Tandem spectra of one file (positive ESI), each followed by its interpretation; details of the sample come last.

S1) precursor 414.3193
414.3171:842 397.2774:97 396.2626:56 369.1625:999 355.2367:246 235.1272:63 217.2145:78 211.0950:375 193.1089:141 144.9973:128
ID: No annotation. tR 542 s.

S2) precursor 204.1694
204.1694:999[C9H22N3O2+ precursor] 187.1431:964[C9H19N2O2+ loss of NH3] 133.0965:175[C5H13N2O2+ loss of C4H9N] 116.0701:380[C5H10NO2+ loss of C4H12N2]
ID: Composition C9H22N3O2+; not identified further. (p = 0.99). tR 407 s.
Ranked candidates for C9H21N3O2 [M+H]+: 0.10 methyl N-[3-(4-aminobutylamino)propyl]carbamate, COC(=O)NCCCNCCCCN | 0.03 NCCCNCCCCNC(=O)CO (in silico) | 0.03 methyl N-[4-(3-aminopropylamino)butyl]carbamate, COC(=O)NCCCCNCCCN (in silico) | 0.84 something else

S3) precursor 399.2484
299.1604:190[C12H28O6P+ loss of C6H12O] 199.0718:999[C6H16O5P+] 143.0096:198[C2H8O5P+] 129.0539:60 124.9992:59[C2H6O4P+] 111.0435:82 101.0956:158[C6H13O+] 101.0594:42 98.9837:98[H4O4P+]
ID: Formula C18H39O7P, ion [M+H]+. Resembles Tri(butoxyethyl)phosphate (CCCCOCCOP(=O)(OCCOCCCC)OCCOCCCC) but not peak for peak; possibly an isomer. tR 382 s.

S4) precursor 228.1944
228.1923:453[C13H26NO2+ precursor] 210.1837:904[C13H24NO+ loss of H2O] 193.1575:389[C13H21O+ loss of H2O + NH3] 175.1470:999[C13H19+ loss of 2 H2O + NH3] 151.1470:144[C11H19+ loss of C2H7NO2] 133.1006:241[C10H13+ loss of C3H13NO2] 119.0848:236[C9H11+ loss of C4H15NO2] 109.1006:740[C8H13+ loss of C5H13NO2] 97.1007:272[C7H13+ loss of C6H13NO2] 95.0851:946[C7H11+ loss of C6H15NO2]
ID: Composition C13H26NO2+; not identified further. (p = 1.00). tR 343 s.

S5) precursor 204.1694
204.1693:999[C9H22N3O2+ precursor] 187.1430:904[C9H19N2O2+ loss of NH3] 133.0964:148[C5H13N2O2+ loss of C4H9N] 116.0700:311[C5H10NO2+ loss of C4H12N2]
ID: Composition C9H22N3O2+; not identified further. (p = 0.99). tR 467 s.
Ranked candidates for C9H21N3O2 [M+H]+: 0.10 methyl N-[3-(4-aminobutylamino)propyl]carbamate, COC(=O)NCCCNCCCCN | 0.03 NCCCNCCCCNC(=O)CO (in silico) | 0.03 methyl N-[4-(3-aminopropylamino)butyl]carbamate, COC(=O)NCCCCNCCCN (in silico) | 0.84 something else

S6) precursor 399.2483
299.1598:176[C12H28O6P+ loss of C6H12O] 199.0716:999[C6H16O5P+] 143.0095:194[C2H8O5P+] 129.0536:51 124.9993:49[C2H6O4P+] 111.0434:83 101.0956:151[C6H13O+] 101.0592:42 98.9836:96[H4O4P+]
ID: Formula C18H39O7P, ion [M+H]+. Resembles Tri(butoxyethyl)phosphate (CCCCOCCOP(=O)(OCCOCCCC)OCCOCCCC) but not peak for peak; possibly an isomer. tR 540 s.

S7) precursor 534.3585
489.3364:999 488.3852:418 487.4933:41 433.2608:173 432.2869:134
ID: Unassigned. tR 518 s.

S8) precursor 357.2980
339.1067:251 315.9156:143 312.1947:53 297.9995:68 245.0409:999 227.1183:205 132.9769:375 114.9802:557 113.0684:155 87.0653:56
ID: Unassigned. tR 122 s.

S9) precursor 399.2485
371.2304:115 299.1594:236[C12H28O6P+ loss of C6H12O] 199.0717:999[C6H16O5P+] 143.0092:230[C2H8O5P+] 129.0539:214 124.9991:64[C2H6O4P+] 111.0434:325 101.0955:151[C6H13O+] 101.0593:139 98.9836:114[H4O4P+]
ID: C18H39O7P, [M+H]+: Tri(butoxyethyl)phosphate or an isomer (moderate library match). CCCCOCCOP(=O)(OCCOCCCC)OCCOCCCC. tR 263 s.

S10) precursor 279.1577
261.2181:132 201.0432:83 193.0439:126 191.8656:69 149.0224:999[C8H5O3+ loss of C8H18O] 133.1166:66 128.1461:66 123.8623:72 109.1014:77[C8H13+ loss of C8H10O4]
ID: Likely formula C16H22O4 ([M+H]+, ion C16H23O4+). Class: Benzene and substituted derivatives. (p = 0.96). tR 101 s.
Ranked candidates for C16H22O4 [M+H]+: 0.30 Dibutyl phthalate, CCCCOC(=O)c1ccccc1C(=O)OCCCC | 0.05 Diisobutyl phthalate, CC(C)COC(=O)c1ccccc1C(=O)OCC(C)C | 0.04 Octyl hydrogen phthalate, CCCCCCCCOC(=O)c1ccccc1C(=O)O | 0.61 something else

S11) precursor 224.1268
224.1268:999[C12H18NO3+ precursor] 165.0537:410[C9H9O3+ loss of C3H9N] 121.0642:151[C8H9O+ loss of C4H9NO2] 93.0695:124[C7H9+ loss of C5H9NO3]
ID: Composition C12H18NO3+; not identified further. (p = 1.00). tR 162 s.

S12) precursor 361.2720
361.2720:999[C23H37O3+ precursor] 287.2355:181[C20H31O+ loss of C3H6O2] 269.2248:251[C20H29+ loss of C3H8O3] 203.1781:139[C15H23+ loss of C8H14O3] 133.1005:151[C10H13+] 129.0540:204[C6H9O3+] 121.1006:133[C9H13+] 119.0849:204[C9H11+] 105.0693:159[C8H9+] 95.0851:177[C7H11+]
ID: Composition C23H37O3+; not identified further. (p = 1.00). tR 184 s.

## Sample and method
Source: Mus musculus
Instrument: LTQ Orbitrap Velos Pro
Preparation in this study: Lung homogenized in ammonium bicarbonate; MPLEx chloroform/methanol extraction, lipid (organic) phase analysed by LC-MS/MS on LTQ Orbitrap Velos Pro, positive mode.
Method: lipidomics LC-MS/MS positive mode, LTQ Orbitrap Velos Pro
Time: 7 days
Material: lung
Title: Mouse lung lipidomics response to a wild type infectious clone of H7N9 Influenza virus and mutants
